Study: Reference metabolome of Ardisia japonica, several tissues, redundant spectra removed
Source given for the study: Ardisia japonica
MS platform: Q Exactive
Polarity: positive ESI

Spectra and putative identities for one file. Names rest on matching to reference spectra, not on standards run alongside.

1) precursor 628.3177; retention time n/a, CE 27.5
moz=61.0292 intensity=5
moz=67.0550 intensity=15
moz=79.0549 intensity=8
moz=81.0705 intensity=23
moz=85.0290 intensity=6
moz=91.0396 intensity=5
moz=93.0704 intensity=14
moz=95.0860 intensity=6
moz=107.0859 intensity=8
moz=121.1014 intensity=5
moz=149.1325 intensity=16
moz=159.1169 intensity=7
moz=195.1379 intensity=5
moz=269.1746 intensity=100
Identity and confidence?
Fragment formulas: 269.1746 C15H25O4+, 149.1325 C11H17+, 107.0859 C8H11+, 93.0704 C7H9+, 81.0705 C6H9+, 67.0550 C5H7+. Ion C27H50NO15+, likely [M+NH4]+ of C27H46O15; structure open.

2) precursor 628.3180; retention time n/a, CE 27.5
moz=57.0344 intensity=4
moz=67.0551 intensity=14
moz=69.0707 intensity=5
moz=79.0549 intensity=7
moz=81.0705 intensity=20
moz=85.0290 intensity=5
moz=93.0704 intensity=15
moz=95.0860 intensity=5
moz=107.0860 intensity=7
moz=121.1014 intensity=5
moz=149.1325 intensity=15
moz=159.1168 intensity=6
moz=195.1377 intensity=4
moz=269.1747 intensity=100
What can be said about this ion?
Ion C27H50NO15+, likely [M+NH4]+ of C27H46O15; structure open.

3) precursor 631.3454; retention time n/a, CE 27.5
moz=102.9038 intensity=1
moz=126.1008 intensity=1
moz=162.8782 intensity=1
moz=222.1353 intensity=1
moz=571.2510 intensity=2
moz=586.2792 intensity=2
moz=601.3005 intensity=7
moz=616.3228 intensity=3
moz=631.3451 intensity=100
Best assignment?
No annotation.

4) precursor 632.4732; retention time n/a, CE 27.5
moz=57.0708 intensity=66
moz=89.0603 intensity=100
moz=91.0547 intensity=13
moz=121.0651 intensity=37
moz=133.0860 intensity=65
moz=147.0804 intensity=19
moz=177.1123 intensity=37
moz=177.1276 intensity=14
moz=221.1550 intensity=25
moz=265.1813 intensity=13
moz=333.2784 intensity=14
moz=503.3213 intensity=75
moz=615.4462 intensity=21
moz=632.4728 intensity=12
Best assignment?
Ion C34H66NO9+, likely [M+NH4]+ of C34H62O9; structure open. Class: Benzene and substituted derivatives.

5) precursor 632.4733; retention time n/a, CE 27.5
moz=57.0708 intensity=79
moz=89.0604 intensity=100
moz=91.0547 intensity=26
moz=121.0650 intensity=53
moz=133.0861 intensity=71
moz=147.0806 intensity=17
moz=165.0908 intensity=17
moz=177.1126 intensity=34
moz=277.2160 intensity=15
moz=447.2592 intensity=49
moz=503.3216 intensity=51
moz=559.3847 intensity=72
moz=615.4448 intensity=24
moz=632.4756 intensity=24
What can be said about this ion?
Ion C34H66NO9+, likely [M+NH4]+ of C34H62O9; structure open. Class: Benzene and substituted derivatives.

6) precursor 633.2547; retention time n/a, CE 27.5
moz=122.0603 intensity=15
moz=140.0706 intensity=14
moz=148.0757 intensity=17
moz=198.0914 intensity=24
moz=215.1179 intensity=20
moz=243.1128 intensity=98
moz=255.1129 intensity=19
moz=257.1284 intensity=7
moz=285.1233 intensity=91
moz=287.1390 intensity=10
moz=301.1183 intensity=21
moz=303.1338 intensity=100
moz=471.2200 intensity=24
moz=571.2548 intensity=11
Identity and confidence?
Fragments: 303.1338 C16H19N2O4+, 301.1183 C16H17N2O4+, 285.1233 C16H17N2O3+, 243.1128 C14H15N2O2+, 215.1179 C13H15N2O+, 198.0914 C13H12NO+. Ion C33H37N4O9+, likely [M+H]+ of C33H36N4O9; structure open. Class: Tetrapyrroles and derivatives.

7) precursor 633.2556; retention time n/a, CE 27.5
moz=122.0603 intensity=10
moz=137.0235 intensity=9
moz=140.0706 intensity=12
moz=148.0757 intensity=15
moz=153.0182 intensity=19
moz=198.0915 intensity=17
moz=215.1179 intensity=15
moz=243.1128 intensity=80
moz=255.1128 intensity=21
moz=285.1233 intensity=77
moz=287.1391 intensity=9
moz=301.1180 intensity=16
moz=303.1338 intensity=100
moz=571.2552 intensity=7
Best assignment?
Ion C33H37N4O9+, likely [M+H]+ of C33H36N4O9; structure open.

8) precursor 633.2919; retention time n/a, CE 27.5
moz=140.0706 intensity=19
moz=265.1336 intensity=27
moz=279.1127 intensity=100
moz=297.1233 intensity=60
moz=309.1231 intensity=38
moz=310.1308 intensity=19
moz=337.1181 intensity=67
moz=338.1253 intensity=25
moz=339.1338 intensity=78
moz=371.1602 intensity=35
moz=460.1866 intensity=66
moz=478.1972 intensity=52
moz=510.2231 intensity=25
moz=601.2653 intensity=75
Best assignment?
Ion C34H41N4O8+, likely [M+H]+ of C34H40N4O8; structure open. Class: Tetrapyrroles and derivatives.
Chance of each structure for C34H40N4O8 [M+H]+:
- 0.45 C=CC1=C(C)C(Cc2[nH]c(C3c4[nH]c(CC5NC(=O)C(C)=C5CCO)c(C)c4C(=O)C3C(=O)OC)c(CCC(=O)O)c2C)NC1=O
- 0.03 COC(=O)C1C(=O)c2c([nH]c(Cc3[nH]c(C=O)c(C)c3CCO)c2C)C1c1[nH]c(CC2NC(=O)C(C)=C2C)c(C)c1CCC(=O)O (in silico)
- 0.52 other

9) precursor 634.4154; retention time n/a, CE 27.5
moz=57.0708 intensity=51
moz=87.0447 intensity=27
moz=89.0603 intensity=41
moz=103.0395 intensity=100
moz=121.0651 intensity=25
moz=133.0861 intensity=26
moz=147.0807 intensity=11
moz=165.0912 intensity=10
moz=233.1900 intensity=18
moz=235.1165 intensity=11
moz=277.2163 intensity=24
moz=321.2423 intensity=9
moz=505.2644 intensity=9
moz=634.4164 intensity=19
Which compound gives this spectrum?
Main product ions: 103.0395 C4H7O3+, 57.0708 C4H9+. Ion C32H60NO11+, likely [M+NH4]+ of C32H56O11; structure open. Class: Benzene and substituted derivatives.
Chance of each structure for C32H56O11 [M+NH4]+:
- 0.09 CC(C)(C)CC(C)(C)c1ccc(OCCOCCOCCOCCOCCOCCOCCOCCOCC(=O)O)cc1 (in silico)
- 0.06 CCCCCCCCc1ccccc1OCCOCCOCCOCCOCCOCCOCCOCCOCC(=O)O
- 0.03 CCCCCCCCc1ccc(OCCOCCOCCOCCOCCOCCOCCOCCOCC(=O)O)cc1
- 0.82 other

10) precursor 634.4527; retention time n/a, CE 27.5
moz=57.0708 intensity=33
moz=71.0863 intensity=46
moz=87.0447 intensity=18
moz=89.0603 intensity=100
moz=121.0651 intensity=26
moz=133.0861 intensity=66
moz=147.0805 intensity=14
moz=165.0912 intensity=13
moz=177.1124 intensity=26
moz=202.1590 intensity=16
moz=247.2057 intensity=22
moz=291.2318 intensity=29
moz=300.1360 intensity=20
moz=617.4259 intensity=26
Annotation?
Assigned ions: 133.0861 C6H13O3+, 89.0603 C4H9O2+. C33H60O10, seen as [M+NH4]+. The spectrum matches Nonoxynol-9, CCCCCCCCCc1ccc(OCCOCCOCCOCCOCCOCCOCCOCCOCCO)cc1 (MSI level 2). Class: Benzenoids / Phenol ethers.

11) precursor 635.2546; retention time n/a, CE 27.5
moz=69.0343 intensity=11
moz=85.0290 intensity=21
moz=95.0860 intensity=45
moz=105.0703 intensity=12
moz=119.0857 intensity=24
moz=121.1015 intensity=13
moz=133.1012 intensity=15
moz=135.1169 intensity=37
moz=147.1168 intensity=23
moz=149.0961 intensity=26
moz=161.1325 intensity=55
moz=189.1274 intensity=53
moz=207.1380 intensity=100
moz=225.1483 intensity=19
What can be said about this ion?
Peaks explained: 207.1380 C13H19O2+, 189.1274 C13H17O+, 161.1325 C12H17+, 149.0961 C10H13O+, 135.1169 C10H15+, 95.0860 C7H11+. Ion formula probably C28H43O16+.

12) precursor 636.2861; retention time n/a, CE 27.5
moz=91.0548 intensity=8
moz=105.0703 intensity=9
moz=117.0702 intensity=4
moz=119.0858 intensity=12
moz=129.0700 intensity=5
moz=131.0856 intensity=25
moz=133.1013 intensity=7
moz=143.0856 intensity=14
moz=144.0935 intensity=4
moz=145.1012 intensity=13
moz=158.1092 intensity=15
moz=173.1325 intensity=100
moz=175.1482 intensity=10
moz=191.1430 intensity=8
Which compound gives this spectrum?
Ion C28H46NO15+, likely [M+NH4]+ of C28H42O15; structure open.

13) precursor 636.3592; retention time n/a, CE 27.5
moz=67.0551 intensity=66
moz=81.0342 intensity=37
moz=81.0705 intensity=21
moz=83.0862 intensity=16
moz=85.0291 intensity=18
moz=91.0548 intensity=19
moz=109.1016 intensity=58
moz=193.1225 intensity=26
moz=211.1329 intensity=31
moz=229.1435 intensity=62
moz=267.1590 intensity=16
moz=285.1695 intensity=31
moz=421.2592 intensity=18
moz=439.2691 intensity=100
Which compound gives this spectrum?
Ion C30H54NO13+, likely [M+NH4]+ of C30H50O13; structure open.

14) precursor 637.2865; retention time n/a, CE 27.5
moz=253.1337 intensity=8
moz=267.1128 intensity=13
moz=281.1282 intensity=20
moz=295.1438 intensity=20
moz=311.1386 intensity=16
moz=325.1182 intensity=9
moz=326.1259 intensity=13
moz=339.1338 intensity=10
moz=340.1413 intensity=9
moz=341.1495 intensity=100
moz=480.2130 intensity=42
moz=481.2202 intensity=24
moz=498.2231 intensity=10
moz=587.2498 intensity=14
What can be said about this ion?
Unknown.

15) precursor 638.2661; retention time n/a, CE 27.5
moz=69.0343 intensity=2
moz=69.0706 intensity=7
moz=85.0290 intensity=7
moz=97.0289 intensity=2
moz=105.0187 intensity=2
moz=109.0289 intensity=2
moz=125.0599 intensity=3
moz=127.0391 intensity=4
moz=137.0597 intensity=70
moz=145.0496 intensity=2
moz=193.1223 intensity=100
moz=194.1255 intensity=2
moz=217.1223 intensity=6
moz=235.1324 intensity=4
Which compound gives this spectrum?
Best formula C27H40O16 as [M+NH4]+; not identified further.

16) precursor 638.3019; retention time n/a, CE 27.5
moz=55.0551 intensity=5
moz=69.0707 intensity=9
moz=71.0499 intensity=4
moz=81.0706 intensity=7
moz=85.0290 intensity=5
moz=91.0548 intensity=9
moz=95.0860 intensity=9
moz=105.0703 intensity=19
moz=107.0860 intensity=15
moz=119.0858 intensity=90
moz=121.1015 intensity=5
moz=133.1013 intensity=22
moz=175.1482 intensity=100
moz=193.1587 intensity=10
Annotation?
Ion C28H48NO15+, likely [M+NH4]+ of C28H44O15; structure open.

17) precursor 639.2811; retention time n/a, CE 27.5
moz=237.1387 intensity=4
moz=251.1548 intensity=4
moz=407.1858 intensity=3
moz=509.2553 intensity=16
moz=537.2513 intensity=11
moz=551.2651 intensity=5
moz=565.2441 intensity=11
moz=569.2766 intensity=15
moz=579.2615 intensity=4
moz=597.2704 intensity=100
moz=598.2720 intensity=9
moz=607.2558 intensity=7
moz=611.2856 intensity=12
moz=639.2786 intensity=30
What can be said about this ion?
The ion is C36H39N4O7+. Class: Tetrapyrroles and derivatives.

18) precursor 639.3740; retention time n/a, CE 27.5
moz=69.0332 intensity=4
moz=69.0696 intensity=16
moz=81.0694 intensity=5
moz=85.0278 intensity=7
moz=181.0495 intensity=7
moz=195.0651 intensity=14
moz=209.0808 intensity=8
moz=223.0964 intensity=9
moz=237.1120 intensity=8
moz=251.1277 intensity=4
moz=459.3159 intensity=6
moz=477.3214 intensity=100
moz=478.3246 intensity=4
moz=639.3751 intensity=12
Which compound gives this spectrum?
Fragments: 477.3214 C28H45O6+, 195.0651 C10H11O4+, 69.0696 C5H9+. The ion is C34H55O11+.

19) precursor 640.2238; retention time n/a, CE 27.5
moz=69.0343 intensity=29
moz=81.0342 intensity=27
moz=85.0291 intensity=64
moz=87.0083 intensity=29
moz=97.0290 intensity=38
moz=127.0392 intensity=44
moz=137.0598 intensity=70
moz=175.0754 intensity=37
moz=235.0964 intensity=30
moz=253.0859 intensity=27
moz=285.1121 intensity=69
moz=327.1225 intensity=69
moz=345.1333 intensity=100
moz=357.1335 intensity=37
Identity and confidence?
Ion C29H38NO15+, likely [M+NH4]+ of C29H34O15; structure open.

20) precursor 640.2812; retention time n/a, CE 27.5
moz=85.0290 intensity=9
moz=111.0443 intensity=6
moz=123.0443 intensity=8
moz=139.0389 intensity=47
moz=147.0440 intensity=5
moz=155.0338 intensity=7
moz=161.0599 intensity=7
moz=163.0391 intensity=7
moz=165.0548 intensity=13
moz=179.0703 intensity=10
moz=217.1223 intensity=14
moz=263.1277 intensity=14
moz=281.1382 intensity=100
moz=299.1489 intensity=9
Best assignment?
Ion C27H46NO16+, likely [M+NH4]+ of C27H42O16; structure open.
